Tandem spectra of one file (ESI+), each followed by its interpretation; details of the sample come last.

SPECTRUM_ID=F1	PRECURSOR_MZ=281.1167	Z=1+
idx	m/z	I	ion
1	79.0542	2
2	105.0698	2
3	107.0490	93	C7H7O+ (C11H10O2 lost)
4	108.0524	3
5	121.0285	1
6	133.0646	30	C9H9O+ (C9H8O2 lost)
7	145.0645	20	C10H9O+ (C8H8O2 lost)
8	159.0800	5	C11H11O+ (C7H6O2 lost)
9	161.0595	24	C10H9O2+ (C8H8O lost)
10	175.0740	3
11	187.0751	31	C12H11O2+ (C6H6O lost)
12	188.0783	2
13	221.0959	2
14	235.1124	4	C17H15O+ (CH2O2 lost)
15	239.1062	11	C16H15O2+ (C2H2O lost)
16	245.0957	2
17	253.1210	1
18	263.1059	40	C18H15O2+ (H2O lost)
19	264.1094	2
20	281.1163	100	precursor
Interpretation: Ion formula C18H17O3+; adduct and structure open. Estimated probability 1.00. RT 3.2 min.

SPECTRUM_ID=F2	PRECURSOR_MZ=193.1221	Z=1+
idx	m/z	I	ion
1	58.0655	4
2	67.0545	13	C5H7+ (C7H10O2 lost)
3	69.0700	6	C5H9+ (C7H8O2 lost)
4	79.0543	9	C6H7+ (C6H10O2 lost)
5	81.0699	13	C6H9+ (C6H8O2 lost)
6	83.0491	3
7	85.0649	3
8	91.0541	25	C7H7+ (C5H10O2 lost)
9	93.0697	7	C7H9+ (C5H8O2 lost)
10	95.0490	12	C6H7O+ (C6H10O lost)
11	97.0647	14	C6H9O+ (C6H8O lost)
12	99.0802	2
13	105.0698	16	C8H9+ (C4H8O2 lost)
14	107.0491	4
15	107.0852	1
16	109.0647	13	C7H9O+ (C5H8O lost)
17	113.0597	6	C6H9O2+ (C6H8 lost)
18	119.0854	22	C9H11+ (C3H6O2 lost)
19	121.1007	2
20	129.0698	11	C10H9+ (C2H8O2 lost)
21	131.0852	9	C10H11+ (C2H6O2 lost)
22	133.0645	2
23	133.1010	36	C10H13+ (C2H4O2 lost)
24	135.0438	12	C8H7O2+ (C4H10 lost)
25	142.0773	2
26	147.0803	4
27	147.1166	82	C11H15+ (CH2O2 lost)
28	148.1201	5
29	149.0960	20	C10H13O+ (C2H4O lost)
30	157.1010	63	C12H13+ (2 H2O lost)
31	158.1042	3
32	165.1269	5	C11H17O+ (CO lost)
33	175.1115	100	C12H15O+ (H2O lost)
34	176.1154	5
35	189.0431	1
36	193.1220	92	precursor
Interpretation: Ion formula C12H17O2+; adduct and structure open. Estimated probability 1.00. RT 3.3 min.

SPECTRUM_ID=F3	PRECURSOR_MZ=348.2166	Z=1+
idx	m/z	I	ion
1	55.0547	7	C4H7+
2	59.0494	1
3	83.0493	2	C5H7O+
4	88.1232	1
5	96.0933	1
6	101.0596	11	C5H9O2+
7	127.8418	1
8	136.0614	5
9	168.8457	1
10	202.1591	1
11	230.1535	37	C15H20NO+ (C5H10O3 lost)
12	231.1580	2
13	248.1640	13	C15H22NO2+ (C5H8O2 lost)
14	295.0964	1
15	348.2166	100	precursor
Interpretation: Ion formula probably C20H30NO4+. Estimated probability 0.89. RT 3.5 min.

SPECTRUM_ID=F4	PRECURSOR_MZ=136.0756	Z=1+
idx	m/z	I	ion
1	53.0390	6	C4H5+ (C4H5NO lost)
2	55.0183	1	C3H3O+ (C5H7N lost)
3	56.9650	1
4	67.0544	6	C5H7+ (C3H3NO lost)
5	69.0701	1	C5H9+ (C3HNO lost)
6	75.9775	1
7	79.0544	7	C6H7+ (C2H3NO lost)
8	81.0336	2	C5H5O+ (C3H5N lost)
9	81.0699	10	C6H9+ (C2HNO lost)
10	91.0542	19	C7H7+ (CH3NO lost)
11	93.0697	16	C7H9+ (HNCO lost)
12	95.0488	3	C6H7O+ (C2H3N lost)
13	95.0853	6
14	107.0853	10
15	108.0442	10	C6H6NO+ (C2H4 lost)
16	108.0806	6	C7H10N+ (CO lost)
17	109.0646	2	C7H9O+ (HCN lost)
18	119.0492	1	C8H7O+ (NH3 lost)
19	126.0547	3
20	136.0755	100	precursor
Interpretation: Ion formula C8H10NO+; adduct and structure open. Estimated probability 1.00. RT 3.3 min.

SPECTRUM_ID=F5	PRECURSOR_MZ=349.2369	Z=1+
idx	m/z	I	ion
1	81.0696	5	C6H9+
2	95.0852	10	C7H11+
3	105.0694	8	C8H9+
4	107.0857	6	C8H11+
5	109.1010	5	C8H13+
6	121.1003	6	C9H13+
7	133.1005	6	C10H13+
8	133.9443	5
9	147.1159	6	C11H15+
10	157.1016	8	C12H13+ (C9H20O4 lost)
11	161.0963	6	C11H13O+ (C10H20O3 lost)
12	173.0958	7	C12H13O+ (C9H20O3 lost)
13	185.1360	6
14	191.1072	6	C12H15O2+ (C9H18O2 lost)
15	257.2560	6
16	263.7964	5
17	304.1924	7
18	313.2144	9
19	331.1903	7
20	331.2266	20	C21H31O3+ (H2O lost)
21	349.2379	100	precursor
Interpretation: Ion formula C21H33O4+; adduct and structure open. Likely class: Steroids and steroid derivatives. Estimated probability 1.00. RT 3.4 min.
Structure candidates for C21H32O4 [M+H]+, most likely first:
Alfadolone, CC12CC(=O)C3C(CCC4CC(O)CCC43C)C1CCC2C(=O)CO, p=0.44
CC(=O)C1(O)CCC2C3CCC4CC(O)CCC4(C)C3C(=O)CC21C, p=0.21
CC(O)C1CCC2C3=CC(=O)C4CC(O)C(O)CC4(C)C3CCC21C, p=0.18
none of these, p=0.17

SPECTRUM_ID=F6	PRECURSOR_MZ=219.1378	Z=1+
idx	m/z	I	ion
1	61.0502	6
2	62.0546	6
3	64.9679	7
4	81.0700	25	C6H9+ (C8H10O2 lost)
5	85.8705	6
6	95.0859	7	C7H11+ (C7H8O2 lost)
7	105.0703	10	C8H9+ (C6H10O2 lost)
8	117.0701	15	C9H9+ (C5H10O2 lost)
9	131.0859	27	C10H11+ (C4H8O2 lost)
10	135.0808	7	C9H11O+ (C5H8O lost)
11	145.1016	15	C11H13+ (C3H6O2 lost)
12	149.0601	9	C9H9O2+ (C5H10 lost)
13	159.1174	46	C12H15+ (C2H4O2 lost)
14	173.1329	32	C13H17+ (CH2O2 lost)
15	177.0912	12	C11H13O2+ (C3H6 lost)
16	183.1172	8	C14H15+ (2 H2O lost)
17	201.1277	14	C14H17O+ (H2O lost)
18	219.1375	100	precursor
Interpretation: Ion formula C14H19O2+; adduct and structure open. Estimated probability 1.00. RT 3.2 min.

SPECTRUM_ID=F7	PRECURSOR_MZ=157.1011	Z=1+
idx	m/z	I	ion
1	56.9653	3
2	69.0703	1
3	74.9378	1
4	79.0545	1
5	91.0541	5	C7H7+ (C5H6 lost)
6	97.0076	1
7	97.0650	1
8	106.9917	3
9	110.0711	4
10	111.0800	1
11	115.0543	4	C9H7+ (C3H6 lost)
12	115.9638	4
13	116.0623	1
14	125.0024	5
15	128.0618	3
16	129.0696	40	C10H9+ (C2H4 lost)
17	130.0731	1
18	134.0482	1
19	142.0776	15	C11H10+•
20	143.0817	1
21	155.0853	1
22	157.1010	100	precursor
Interpretation: Ion formula C12H13+; adduct and structure open. Estimated probability 1.00. RT 3.4 min.

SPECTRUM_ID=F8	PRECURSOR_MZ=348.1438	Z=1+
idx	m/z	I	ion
1	107.0494	1
2	136.0614	2
3	159.1160	1
4	221.0952	6	C16H13O+ (C2H9NO5 lost)
5	225.0907	5	C15H13O2+ (C3H9NO4 lost)
6	249.0899	13	C17H13O2+ (CH9NO4 lost)
7	253.0869	3
8	267.1011	31	C17H15O3+ (CH7NO3 lost)
9	268.1038	2
10	277.0860	5	C18H13O3+ (H9NO3 lost)
11	284.1736	1
12	285.1113	1
13	295.0956	100	C18H15O4+ (2 H2O + NH3 lost)
14	296.0989	10
15	313.1066	7	C18H17O5+ (H2O + NH3 lost)
16	329.1739	1
17	329.2108	1
Interpretation: Ion formula C18H22NO6+; adduct and structure open. Estimated probability 0.99. RT 3.4 min.

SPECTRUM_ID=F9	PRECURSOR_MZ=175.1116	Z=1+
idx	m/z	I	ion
1	55.0183	3	C3H3O+ (C9H12 lost)
2	67.0545	7	C5H7+ (C7H8O lost)
3	69.0700	1
4	70.0654	1
5	79.0543	5	C6H7+ (C6H8O lost)
6	81.0699	4	C6H9+ (C6H6O lost)
7	91.0541	11	C7H7+ (C5H8O lost)
8	93.0701	2	C7H9+ (C5H6O lost)
9	95.0491	1
10	97.0647	3	C6H9O+ (C6H6 lost)
11	105.0698	9	C8H9+ (C4H6O lost)
12	107.0489	1
13	109.0647	1	C7H9O+ (C5H6 lost)
14	115.0540	1	C9H7+ (C3H8O lost)
15	119.0854	14	C9H11+ (C3H4O lost)
16	129.0697	11	C10H9+ (C2H6O lost)
17	130.0650	1
18	131.0854	8	C10H11+ (C2H4O lost)
19	133.0646	2	C9H9O+ (C3H6 lost)
20	133.1009	8	C10H13+ (C2H2O lost)
21	142.0776	3
22	147.0802	3	C10H11O+ (C2H4 lost)
23	147.1165	12	C11H15+ (CO lost)
24	157.1011	35	C12H13+ (H2O lost)
25	158.1040	2
26	175.1115	100	precursor
Interpretation: Ion formula C12H15O+; adduct and structure open. Estimated probability 1.00. RT 3.3 min.

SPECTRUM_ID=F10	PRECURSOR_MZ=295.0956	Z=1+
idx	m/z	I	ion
1	107.0489	2	C7H7O+ (C11H8O3 lost)
2	145.0641	1
3	173.0594	2
4	179.0860	1
5	193.1010	1
6	197.0959	1
7	201.0539	1
8	207.0799	3	C15H11O+ (C3H4O3 lost)
9	210.0673	1
10	211.0742	1
11	221.0959	15	C16H13O+ (C2H2O3 lost)
12	222.0989	1
13	225.0907	10	C15H13O2+ (C3H2O2 lost)
14	226.0936	1
15	231.0795	1
16	239.1065	1
17	249.0905	26	C17H13O2+ (CH2O2 lost)
18	250.0938	2
19	253.0854	5	C16H13O3+ (C2H2O lost)
20	267.1010	52	C17H15O3+ (CO lost)
21	268.1046	5
22	277.0852	9	C18H13O3+ (H2O lost)
23	278.0890	1
24	295.0956	100	precursor
Interpretation: Ion formula C18H15O4+; adduct and structure open. Estimated probability 1.00. RT 3.4 min.

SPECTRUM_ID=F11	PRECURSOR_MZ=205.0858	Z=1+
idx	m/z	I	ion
1	59.0158	2
2	67.0545	2
3	81.0699	2
4	91.0545	3
5	91.9119	2
6	107.0858	2
7	113.9637	4
8	117.0701	3
9	119.0859	3
10	121.1013	2
11	131.0854	10	C10H11+ (C2H2O3 lost)
12	135.1172	2
13	145.0645	100	C10H9O+ (C2H4O2 lost)
14	145.1009	3
15	146.0589	3
16	146.0692	3
17	159.0804	18	C11H11O+ (CH2O2 lost)
18	159.1164	3
19	187.0750	31	C12H11O2+ (H2O lost)
20	187.1104	2
21	187.1486	4
22	195.7687	2
23	205.0852	30	precursor
Interpretation: Ion formula C12H13O3+; adduct and structure open. Estimated probability 1.00. RT 3.3 min.

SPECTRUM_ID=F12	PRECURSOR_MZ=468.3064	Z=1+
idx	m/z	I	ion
1	84.0806	5	C5H10N+
2	91.1164	4
3	110.0712	70	C5H8N3+
4	125.0956	6	C8H13O+
5	152.8988	4
6	156.0766	100	C6H10N3O2+
7	249.7460	5
8	272.9748	4
9	294.9130	4
10	451.2859	4
11	468.3075	33	precursor
Interpretation: C24H42N3O6+; most likely C24H41N3O6 as [M+H]+. No structure assigned. Likely class: Carboxylic acids and derivatives. Estimated probability 0.95. RT 3.4 min.

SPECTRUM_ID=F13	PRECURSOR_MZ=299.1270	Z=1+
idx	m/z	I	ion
1	72.0009	2
2	95.0853	3
3	105.0701	4
4	107.0490	77	C7H7O+ from *Cc1cccc(O)c1
5	111.1398	3
6	133.0646	35	C9H9O+ (C9H10O3 lost)
7	145.0643	21	C10H9O+ (C8H10O3 lost)
8	149.0598	5	C9H9O2+ (C9H10O2 lost)
9	151.9073	3
10	159.0800	4	C11H11O+ (C7H8O3 lost)
11	161.0592	23	C10H9O2+ (C8H10O2 lost)
12	163.1780	3
13	179.0701	6	C10H11O3+ (C8H8O lost)
14	187.0749	31	C12H11O2+ (C6H8O2 lost)
15	205.0847	3
16	213.1974	3
17	221.0946	4
18	235.1116	10	C17H15O+ (CH2O2 + H2O lost)
19	239.1064	16	C16H15O2+ (C2H4O2 lost)
20	263.1062	86	C18H15O2+ (2 H2O lost)
21	264.1094	6
22	281.1162	100	C18H17O3+ (H2O lost)
23	282.1190	11
24	299.1274	12	precursor
Interpretation: [M+H]+, C18H18O4, O=C1OCC(Cc2cccc(O)c2)C1Cc1cccc(O)c1, Enterolactone [level 2] Isomers are not excluded. RT 3.3 min.

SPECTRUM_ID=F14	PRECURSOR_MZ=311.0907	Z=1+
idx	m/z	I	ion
1	81.0698	1
2	107.0491	9	C7H7O+
3	123.0441	1
4	145.0645	1
5	210.0681	6
6	211.0753	10	C14H11O2+ (C4H4O3 lost)
7	219.0804	5	C16H11O+ (C2H4O4 lost)
8	221.0955	3
9	231.0799	4	C17H11O+ (CH4O4 lost)
10	237.0902	4	C16H13O2+ (C2H2O3 lost)
11	247.0749	100	C17H11O2+ (CH2O2 + H2O lost)
12	248.0779	9
13	249.0904	6	C17H13O2+ (CH2O3 lost)
14	265.0852	14	C17H13O3+ (CH2O2 lost)
15	269.0804	3
16	293.0795	5	C18H13O4+ (H2O lost)
17	311.0905	91	precursor
Interpretation: C18H15O5+; most likely C18H14O5 as [M+H]+. No structure assigned. Estimated probability 0.97. RT 3.2 min.

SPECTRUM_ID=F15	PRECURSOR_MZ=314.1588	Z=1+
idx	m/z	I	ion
1	55.0547	12	C4H7+
2	83.0855	37	C6H11+
3	101.0233	2
4	126.0912	100	C7H12NO+ (C8H12O5 lost)
5	127.0947	3
6	196.1327	3
7	208.1335	3
8	224.1270	1
9	236.1277	16	C13H18NO3+ (C2H6O3 lost)
10	237.1313	1
11	250.1424	7
12	278.1375	11	C15H20NO4+ (2 H2O lost)
13	296.1483	11	C15H22NO5+ (H2O lost)
14	314.1595	8	precursor
Interpretation: Ion formula C15H24NO6+; adduct and structure open. Likely class: Carboxylic acids and derivatives. Estimated probability 0.97. RT 3.3 min.

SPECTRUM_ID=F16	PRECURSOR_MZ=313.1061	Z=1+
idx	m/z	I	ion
1	85.0650	2
2	91.9137	1
3	95.0850	1
4	107.0490	3
5	107.0854	1
6	121.1016	1
7	207.0802	5	C15H11O+ (C3H6O4 lost)
8	211.0750	7	C14H11O2+ (C4H6O3 lost)
9	213.0430	1
10	221.0954	6	C16H13O+ (C2H4O4 lost)
11	223.0761	2
12	225.0909	37	C15H13O2+ (C3H4O3 lost)
13	226.0942	1
14	237.1613	1
15	239.1062	4
16	249.0905	18	C17H13O2+ (CH2O2 + H2O lost)
17	253.0855	81	C16H13O3+ (C2H4O2 lost)
18	254.0890	6
19	267.1011	40	C17H15O3+ (CH2O2 lost)
20	268.1047	5
21	271.0961	7	C16H15O4+ (C2H2O lost)
22	277.0840	6
23	288.8824	1
24	295.0956	100	C18H15O4+ (H2O lost)
25	295.2026	2
26	296.0991	7
27	313.1061	71	precursor
Interpretation: C18H17O5+; most likely C18H16O5 as [M+H]+. No structure assigned. Estimated probability 0.90. RT 3.4 min.

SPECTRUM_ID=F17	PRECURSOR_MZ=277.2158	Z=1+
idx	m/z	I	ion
1	67.0545	12	C5H7+
2	69.0702	12	C5H9+
3	79.0544	21	C6H7+ (C12H22O2 lost)
4	81.0699	48	C6H9+ (C12H20O2 lost)
5	83.0856	9	C6H11+ (C12H18O2 lost)
6	91.0543	22	C7H7+ (C11H22O2 lost)
7	91.9140	5
8	93.0697	46	C7H9+ (C11H20O2 lost)
9	95.0856	31	C7H11+ (C11H18O2 lost)
10	97.0647	7	C6H9O+ (C12H20O lost)
11	105.0697	21	C8H9+ (C10H20O2 lost)
12	107.0854	45	C8H11+ (C10H18O2 lost)
13	119.0853	13	C9H11+ (C9H18O2 lost)
14	119.8624	5
15	121.1006	61	C9H13+ (C9H16O2 lost)
16	123.0803	7	C8H11O+ (C10H18O lost)
17	131.0854	7	C10H11+ (C8H18O2 lost)
18	133.1009	26	C10H13+ (C8H16O2 lost)
19	135.1164	66	C10H15+ (C8H14O2 lost)
20	145.1007	6	C11H13+ (C7H16O2 lost)
21	147.1168	13	C11H15+ (C7H14O2 lost)
22	149.1326	26	C11H17+ (C7H12O2 lost)
23	163.1117	7	C11H15O+ (C7H14O lost)
24	259.1676	7
25	259.2073	11
26	272.9047	5
27	277.2161	100	precursor
Interpretation: Ion formula C18H29O2+; adduct and structure open. Estimated probability 1.00. RT 3.5 min.

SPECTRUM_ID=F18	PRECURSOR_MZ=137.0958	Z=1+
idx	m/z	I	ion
1	53.0391	4	C4H5+ (C5H8O lost)
2	55.0547	7	C4H7+ (C5H6O lost)
3	56.9652	3
4	57.0341	4	C3H5O+ (C6H8 lost)
5	67.0545	66	C5H7+ (C4H6O lost)
6	69.0338	14	C4H5O+ (C5H8 lost)
7	69.0702	27	C5H9+ (C4H4O lost)
8	79.0543	12	C6H7+ (C3H6O lost)
9	81.0336	7	C5H5O+ (C4H8 lost)
10	81.0699	35	C6H9+ (C3H4O lost)
11	91.0542	31	C7H7+ (C2H6O lost)
12	92.0576	3
13	93.0696	23	C7H9+ (C2H4O lost)
14	94.0734	5
15	95.0492	36	C6H7O+ (C3H6 lost)
16	95.0853	30	C7H11+ (C2H2O lost)
17	96.0440	4
18	107.9365	4
19	109.0648	12	C7H9O+ (C2H4 lost)
20	109.1010	32	C8H13+ (CO lost)
21	119.0490	3
22	119.0854	11	C9H11+ (H2O lost)
23	122.0365	7
24	137.0959	100	precursor
Interpretation: Ion formula C9H13O+; adduct and structure open. Estimated probability 1.00. RT 3.4 min.

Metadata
Source: Mus musculus
Mass spectrometer: Q Exactive
Study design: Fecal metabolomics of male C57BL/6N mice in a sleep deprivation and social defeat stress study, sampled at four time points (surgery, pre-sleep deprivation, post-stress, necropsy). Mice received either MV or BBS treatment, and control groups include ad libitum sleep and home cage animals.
Extract: methanol-water (1:1)
Treatment: BBS (control)
Time: surgery
Strain: C57BL/6N
Material: stool
Latitude and longitude as deposited: 42.06 N, 87.67 W
Method: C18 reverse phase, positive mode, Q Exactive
Sleep: sleep deprivation
Study: ONR Primary - Stool
Keywords: sleep, GNPS, ONR, Stool, Metabolomics
Accession: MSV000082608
